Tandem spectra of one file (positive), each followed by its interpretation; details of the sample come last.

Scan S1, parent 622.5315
strong (>30%): 622.5385 [C38H72NO5+ (precursor)] 587.5016 [C38H67O4+] 337.2712 [C21H37O3+] 325.2742 [C20H37O3+] 313.2733 [C19H37O3+]
medium (5-30%): 605.5131 [C38H69O5+] 349.2705 339.2927 275.2339
weak (<5%): 604.5945 585.6399 519.4382 513.4617 335.2581 [C21H35O3+] 327.2901 323.2551 311.2570 299.2533 257.2259 [C19H29+] 251.2357 201.1653 177.1691 165.1600 149.1337 137.1347 135.1184 133.1029 109.1047
Result: Likely formula C38H68O5 ([M+NH4]+, ion C38H72NO5+). Confidence 0.92. RT = 7.5 min

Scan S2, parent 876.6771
strong (>30%): 876.6787 [C52H95NO7P+ (precursor)]
medium (5-30%): 818.7040 184.0733 [C5H15NO4P+]
weak (<5%): 846.6668 [C51H93NO6P+] 845.6659 838.6796 837.6751 [C50H94O7P+] 817.7061 577.5162 [C37H69O4+] 185.0762
Result: Level 3: PC O-44:6 | C52H94NO7P | [M+H]+. Sum composition; the individual chains are not resolved. RT = 8.3 min

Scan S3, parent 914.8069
strong (>30%): 914.8096 [C58H108NO6+ (precursor)]
medium (5-30%): 897.7825 896.8702 627.5298 [C41H71O4+] 617.5462 [C40H73O4+] 615.5311 [C40H71O4+] 605.5459 [C39H73O4+] 603.5275 601.5143 [C39H69O4+] 591.5319 [C38H71O4+] 577.5130
weak (<5%): 879.7687 641.5480 [C42H73O4+] 629.5469 [C41H73O4+] 619.5642 [C40H75O4+] 614.6152 613.5180 [C40H69O4+] 599.5007 [C39H67O4+] 589.5176 [C38H69O4+] 587.5016 [C38H67O4+] 579.5276 579.0894 575.4998 [C37H67O4+] 565.5191 [C36H69O4+] 339.2879 [C21H39O3+] 313.2736 [C19H37O3+] 265.2520 [C18H33O+] 264.2665 [C18H34N+]
Result: Ion formula C58H108NO6+; adduct and structure open. Confidence 0.99. RT = 10.6 min

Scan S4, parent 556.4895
strong (>30%): 521.4536 [C33H61O4+]
medium (5-30%): 556.4909 [C33H66NO5+ (precursor)] 539.4655 [C33H63O5+] 339.2859 313.2740 [C19H37O3+] 311.2577 [C19H35O3+] 285.2424 [C17H33O3+] 283.2266 [C17H31O3+] 257.2120 [C15H29O3+]
weak (<5%): 519.7816 237.2194 211.2038 95.0875
Result: Level 3: DG 30:1 | C33H62O5 | [M+NH4]+. RT = 7.0 min

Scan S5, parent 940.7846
strong (>30%): 940.7867 [C57H107NNaO7+ (precursor)]
medium (5-30%): 923.7626 [C57H104NaO7+] 905.7500 667.5259 [C41H72NaO5+] 641.5127 [C39H70NaO5+] 625.5149 [C39H70NaO4+] 619.5259 601.5159 575.5001
weak (<5%): 669.5444 [C41H74NaO5+] 653.5498 [C41H74NaO4+] 643.5317 627.5345 623.4940 617.5133 603.5323 599.5016 595.4664 [C37H64NaO4+] 593.5082 [C35H70NaO5+] 591.4991 579.5263 578.5186 577.5140 [C35H70NaO4+] 565.4888 549.4878 339.2892 313.2736 [C19H37O3+] 195.0352
Result: Ion formula C57H107NNaO7+; adduct and structure open. Another ion of the same compound would help confirm this. Confidence 0.91. RT = 9.5 min

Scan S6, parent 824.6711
strong (>30%): 824.6697 [C52H90NO6+ (precursor)] 601.5139
medium (5-30%): 806.7352 623.4968 527.4067 [C34H55O4+] 525.3922 [C34H53O4+]
weak (<5%): 822.0314 807.6510 [C52H87O6+] 789.6282 766.5670 742.5995 [C46H80NO6+] 579.4914 565.4803 [C35H65O5+] 553.4232 551.5062 551.4634 [C34H63O5+] 550.4921 537.4846 523.4669 505.4249 [C32H57O4+] 503.4049 502.4900 501.3953 479.4100 [C30H55O4+] 339.2873 264.2669 184.0723 161.1319 [C12H17+]
Result: Level 3: TG 49:7 | C52H86O6 | [M+NH4]+. Sum composition; the individual chains are not resolved. RT = 9.4 min

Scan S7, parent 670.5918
strong (>30%): 670.5972 [C40H80NO6+ (precursor)] 397.3307 [C24H45O4+]
medium (5-30%): 635.5920 565.5192 [C36H69O4+] 551.5026 [C35H67O4+] 537.4877 [C34H65O4+] 425.3633 [C26H49O4+] 411.3441 [C25H47O4+] 383.3147 [C23H43O4+] 369.3377 [C23H45O3+] 341.3044 [C21H41O3+] 313.2735 [C19H37O3+]
weak (<5%): 653.6079 653.5684 [C40H77O6+] 634.5941 579.5313 [C37H71O4+] 523.4709 [C33H63O4+] 509.4583 [C32H61O4+] 495.4386 [C31H59O4+] 481.4302 453.3917 [C28H53O4+] 439.3750 370.3491 369.3008 340.2881 339.2888 239.2392 123.1152
Result: [M+NH4]+ of TG 37:0, C40H76O6 (rule-based lipid annotation). RT = 9.0 min

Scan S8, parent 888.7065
strong (>30%): 871.7327 615.4941 [C39H67O5+] 591.4941 [C37H67O5+] 589.4793 [C37H65O5+] 575.4995 [C37H67O4+]
medium (5-30%): 853.7189 617.5082 601.5140 593.5110 577.5125 573.4842 [C37H65O4+] 549.4853 [C35H65O4+]
weak (<5%): 885.8955 803.6146 643.5225 614.4822 603.5279 597.4784 576.5051 565.4800 551.4992 313.2734 279.2309 261.2208
Result: Ion formula probably C57H94NO6+. RT = 9.4 min

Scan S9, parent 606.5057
strong (>30%): 606.5070 [C37H68NO5+ (precursor)] 589.4800 [C37H65O5+] 571.4710 [C37H63O4+] 335.2569 [C21H35O3+] 311.2582 [C19H35O3+]
medium (5-30%): 337.2723 [C21H37O3+] 309.2404 [C19H33O3+] 261.2216 [C18H29O+] 243.2106 [C18H27+] 239.1493
weak (<5%): 363.2816 361.2752 339.2905 [C21H39O3+] 307.2305 285.2414 263.2407 237.2122 233.2243 163.1450 149.1334 137.1325 135.1142 133.1033 131.0844 121.1020 119.0876 95.0866 93.0712
Result: Fragments are those of a diacylglycerol. Mass fits DG 16:1_18:3, C37H64O5, as [M+NH4]+. RT = 6.9 min

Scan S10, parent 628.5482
strong (>30%): 628.5484 [C37H74NO6+ (precursor)] 523.4697 [C33H63O4+] 383.3140 [C23H43O4+] 355.2820 [C21H39O4+]
weak (<5%): 611.5281 593.5375 551.5139 551.4887 495.4341 439.3776 411.3472 [C25H47O4+] 382.1039 371.1009 355.0725 354.1556 327.2518 313.2760 285.2356 239.2358 [C16H31O+] 211.2041 71.0511
Result: Likely formula C37H70O6 ([M+NH4]+, ion C37H74NO6+). Confidence 0.98. RT = 8.5 min

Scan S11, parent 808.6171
strong (>30%): 667.5983 448.3529 [C24H51NO4P+] 361.2716 [C23H37O3+]
medium (5-30%): 773.6547 749.5464 [C44H78O7P+] 749.4987 625.5116 [C34H74O7P+] 545.4592 [C35H61O4+] 522.4014 519.4445 [C33H59O4+] 493.4279 491.4010 484.2922 389.2993 363.3564 350.3758 [C24H48N+] 184.0728 [C5H15NO4P+]
weak (<5%): 649.5790 603.5174 535.4478 [C30H64O5P+] 521.4724 484.2675 269.2239 203.1804
Result: Ion formula C47H87NO7P+; adduct and structure open. Likely class: Glycerophospholipids. Confidence 0.97. RT = 8.4 min

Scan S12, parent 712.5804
strong (>30%): 712.5839 [C45H78NO5+ (precursor)] 695.5569 [C45H75O5+] 339.2880 [C21H39O3+]
medium (5-30%): 677.5441 413.3033 [C27H41O3+] 337.2730 [C21H37O3+]
weak (<5%): 523.4693 [C33H63O4+] 467.3709 [C28H51O5+] 439.3401 [C26H47O5+] 415.3205 [C27H43O3+] 341.2829 [C24H37O+] 323.2704 321.2565 [C24H33+] 265.2534 255.2103 243.2118 241.1951 [C18H25+] 227.1769 201.1634 199.1503 173.1318 171.1182 161.1317 159.1172 147.1172 135.1167 131.0865 121.1018
Result: [M+NH4]+ of DG 42:7, C45H74O5 (rule-based lipid annotation). RT = 7.9 min

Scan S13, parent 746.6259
strong (>30%): 746.6243 [C46H84NO6+ (precursor)] 523.4697 [C33H63O4+]
medium (5-30%): 501.3903 [C32H53O4+] 473.3599 [C30H49O4+] 161.1328 [C12H17+]
weak (<5%): 575.5034 491.4135 463.3801 439.3775 211.2058 184.0759
Result: Likely formula C46H80O6 ([M+NH4]+, ion C46H84NO6+). Likely class: Glycerolipids. Confidence 0.94. RT = 9.3 min.
Structure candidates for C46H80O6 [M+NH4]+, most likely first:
  0.15 CCCCCCCCCCCCCCCC(=O)OCC(COC(=O)CCCCCCCCCCCCC)OC(=O)C(C)c1ccc(CC(C)C)cc1 (in silico)
  0.04 CCCCCCCCCCCCCCCC(=O)OCC(COC(=O)C(C)c1ccc(CC(C)C)cc1)OC(=O)CCCCCCCCCCCCC (in silico)
  0.81 none of these

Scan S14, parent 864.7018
strong (>30%): 591.4952 [C37H67O5+] 565.4805 [C35H65O5+]
medium (5-30%): 847.7307 619.5267 [C39H71O5+] 593.5112 [C37H69O5+] 577.5169 [C37H69O4+] 551.5015 [C35H67O4+] 549.4852 [C35H65O4+]
weak (<5%): 861.9737 623.5009 597.4868 575.4990 569.4536 567.4397 563.4647 545.4562 543.4385 523.4704 519.4361 279.2318
Result: Ion formula probably C55H94NO6+. RT = 9.5 min

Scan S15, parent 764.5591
strong (>30%): 764.5604 [C44H79NO7P+ (precursor)]
medium (5-30%): 623.5378 579.5321 [C37H71O4+] 387.2897 [C25H39O3+] 378.2752 [C19H41NO4P+] 184.0742 [C5H15NO4P+]
weak (<5%): 762.0957 746.5812 742.5743 720.6010 720.5729 705.4812 623.4969 510.2865 404.2892 [C21H43NO4P+] 361.2726 [C23H37O3+] 359.2563 293.2845 280.2983 186.0784 185.0758
Result: Ion formula C44H79NO7P+; adduct and structure open. Likely class: Glycerophospholipids. Confidence 1.00. RT = 7.1 min

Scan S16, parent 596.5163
strong (>30%): 596.5222 [C36H70NO5+ (precursor)] 561.4875 [C36H65O4+] 337.2751 [C21H37O3+] 299.2570 [C18H35O3+]
medium (5-30%): 325.2743 [C20H37O3+] 311.2548
weak (<5%): 579.4985 579.4759 351.2916 341.3029 339.3051 339.2860 313.2747 295.2247 263.2348 245.2252 123.1135 121.0983 95.0827 85.1027
Result: Ion formula probably C36H70NO5+. RT = 7.4 min

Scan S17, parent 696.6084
strong (>30%): 696.6094 [C42H82NO6+ (precursor)]
medium (5-30%): 581.5399 563.5001 [C36H67O4+] 535.4658 521.4562 [C33H61O4+] 453.3899 451.3752 [C28H51O4+] 437.3611 [C27H49O4+] 425.3612 [C26H49O4+] 423.3466 [C26H47O4+] 411.3444 [C25H47O4+] 409.3301 [C25H45O4+] 397.3316 [C24H45O4+] 369.3501 [C27H45+]
weak (<5%): 679.5699 661.5981 591.5276 579.5323 [C37H71O4+] 577.5180 [C37H69O4+] 549.4811 509.4553 [C32H61O4+] 507.4359 493.4178 481.4218 [C30H57O4+] 479.4086 [C30H55O4+] 465.3904 [C29H53O4+] 311.2177 293.2117 [C18H29O3+]
Result: Ion formula C42H82NO6+; adduct and structure open. Confidence 1.00. RT = 9.0 min

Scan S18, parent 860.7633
strong (>30%): 860.7626 [C54H102NO6+ (precursor)] 587.4994 [C38H67O4+] 563.5001 [C36H67O4+]
medium (5-30%): 843.7364 601.5151 [C39H69O4+] 589.5148 [C38H69O4+] 575.4998 [C37H67O4+] 573.4828 565.5150 [C36H69O4+] 561.4844 [C36H65O4+] 551.4991 [C35H67O4+]
weak (<5%): 857.9928 842.8241 825.7305 615.5313 603.5300 [C39H71O4+] 591.5309 586.5885 577.5129 559.4683 549.4822 547.4714 537.4871 [C34H65O4+] 339.2894 313.2733 [C19H37O3+] 275.2373 265.2540 263.2370
Result: Ion formula C54H102NO6+; adduct and structure open. Likely class: Glycerolipids. Confidence 1.00. RT = 10.4 min

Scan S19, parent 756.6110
strong (>30%): 756.6063 [C47H82NO6+ (precursor)]
medium (5-30%): 623.5024 [C41H67O4+] 573.4880 [C37H65O4+] 483.3441 [C31H47O4+] 411.3463 [C25H47O4+]
weak (<5%): 739.6205 739.5876 [C47H79O6+] 715.4744 623.5350 [C42H71O3+] 575.5004 [C37H67O4+] 551.4971 545.4442 543.4263 533.4568 523.4750 485.3634 [C31H49O4+] 461.3546 459.3468 [C29H47O4+] 455.3134 [C29H43O4+] 313.2778 313.2593 311.2344 [C22H31O+] 293.2244 [C22H29+] 241.1698 239.2367 [C16H31O+] 184.0744 147.0799 [C10H11O+] 59.0629
Result: triacylglycerol; TG 44:6; C47H78O6; [M+NH4]+. Sum composition; the individual chains are not resolved. RT = 8.8 min

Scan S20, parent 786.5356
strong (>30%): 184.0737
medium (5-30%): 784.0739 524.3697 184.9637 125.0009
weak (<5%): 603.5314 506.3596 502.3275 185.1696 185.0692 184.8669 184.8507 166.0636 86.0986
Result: Ion formula C44H78NNaO7P+; adduct and structure open. Another ion of the same compound would help confirm this. Confidence 0.95. RT = 7.1 min

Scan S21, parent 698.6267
strong (>30%): 698.6234 [C42H84NO6+ (precursor)] 425.3604 [C26H49O4+] 341.3033 [C21H41O3+]
medium (5-30%): 681.5955 663.6146 565.5159 [C36H69O4+] 537.4843 [C34H65O4+] 523.4681 [C33H63O4+] 453.3926 [C28H53O4+] 439.3767 [C27H51O4+] 411.3457 [C25H47O4+]
weak (<5%): 607.5569 551.4985 509.4521 495.4357 481.4233 467.4140 397.3313 [C24H45O4+] 369.3538 239.2365
Result: triacylglycerol; TG 39:0; C42H80O6; [M+NH4]+. RT = 9.4 min

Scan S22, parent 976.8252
strong (>30%): 976.8235 [C63H110NO6+ (precursor)]
medium (5-30%): 959.7990 [C63H107O6+] 703.5583 679.5618 [C45H75O4+] 677.5469 [C45H73O4+] 603.5289 601.5167 [C39H69O4+] 575.5014 [C37H67O4+]
weak (<5%): 941.7923 [C63H105O5+] 705.5767 [C47H77O4+] 653.5405 627.5303 [C41H71O4+] 367.2975 [C26H39O+] 341.2855 [C24H37O+] 339.2877 [C21H39O3+] 337.2709 323.2714 [C24H35+] 313.2710
Result: Precursor ion composition C63H110NO6+; no structure assigned. RT = 10.5 min

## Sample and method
Source: Homo sapiens
Run details: method: positive mode QTOF; material: fasted plasma; clinical group: bipolar disorder (type I)
Study: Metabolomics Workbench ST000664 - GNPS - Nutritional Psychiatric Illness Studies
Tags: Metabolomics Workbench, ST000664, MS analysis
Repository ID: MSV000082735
